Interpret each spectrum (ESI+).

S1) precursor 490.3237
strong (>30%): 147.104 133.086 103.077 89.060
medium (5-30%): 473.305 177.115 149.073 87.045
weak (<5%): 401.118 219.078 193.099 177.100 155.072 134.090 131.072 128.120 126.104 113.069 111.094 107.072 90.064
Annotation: The ion is C21H48NO11+. Confidence 1.00. Retention 3.1 min.
Assigned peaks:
  87.045 C4H7O2+
  89.060 C4H9O2+
  103.077 C5H11O2+
  177.115 C11H15NO+•

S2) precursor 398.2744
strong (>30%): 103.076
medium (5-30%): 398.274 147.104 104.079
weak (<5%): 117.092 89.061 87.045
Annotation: The ion is C18H40NO8+. Confidence 1.00. Retention 3.7 min.
Assigned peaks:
  103.076 C5H11O2+
  398.274 C18H40NO8+ precursor

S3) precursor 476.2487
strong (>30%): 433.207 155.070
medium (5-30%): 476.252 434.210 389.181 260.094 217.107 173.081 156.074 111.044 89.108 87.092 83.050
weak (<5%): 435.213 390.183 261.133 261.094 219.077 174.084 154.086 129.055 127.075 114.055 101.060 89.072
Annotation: The ion is C22H38NO10+. This ion alone may not settle the call. Confidence 0.91. Retention 4.0 min.
Assigned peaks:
  83.050 C5H7O+
  111.044 C6H7O2+
  114.055 C5H8NO2+
  127.075 C7H11O2+
  173.081 C8H13O4+
  217.107 C10H17O5+
  260.094 C14H14NO4+
  389.181 C18H29O9+
  433.207 C20H33O10+
  476.252 C22H38NO10+ precursor

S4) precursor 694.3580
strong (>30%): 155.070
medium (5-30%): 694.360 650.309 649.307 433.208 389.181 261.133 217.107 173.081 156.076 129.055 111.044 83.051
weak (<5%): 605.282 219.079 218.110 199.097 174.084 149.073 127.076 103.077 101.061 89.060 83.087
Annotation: No annotation. Retention 5.2 min.

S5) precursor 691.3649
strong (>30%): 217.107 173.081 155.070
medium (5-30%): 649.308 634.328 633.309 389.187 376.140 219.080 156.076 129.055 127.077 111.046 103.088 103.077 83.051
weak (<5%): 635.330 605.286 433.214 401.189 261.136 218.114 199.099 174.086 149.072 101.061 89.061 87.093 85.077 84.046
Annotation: The ion is C32H55N2O14+. This ion alone may not settle the call. Confidence 0.94. Retention 5.3 min.
Assigned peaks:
  83.051 C5H7O+
  87.093 C4H11N2+
  103.077 C5H11O2+
  111.046 C6H7O2+
  127.077 C7H11O2+
  129.055 C6H9O3+
  173.081 C8H13O4+
  217.107 C10H17O5+
  219.080 C16H11O+
  376.140 C19H22NO7+
  633.309 C30H49O14+

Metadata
Species: Homo sapiens
Mass spectrometer: Q Exactive
Preparation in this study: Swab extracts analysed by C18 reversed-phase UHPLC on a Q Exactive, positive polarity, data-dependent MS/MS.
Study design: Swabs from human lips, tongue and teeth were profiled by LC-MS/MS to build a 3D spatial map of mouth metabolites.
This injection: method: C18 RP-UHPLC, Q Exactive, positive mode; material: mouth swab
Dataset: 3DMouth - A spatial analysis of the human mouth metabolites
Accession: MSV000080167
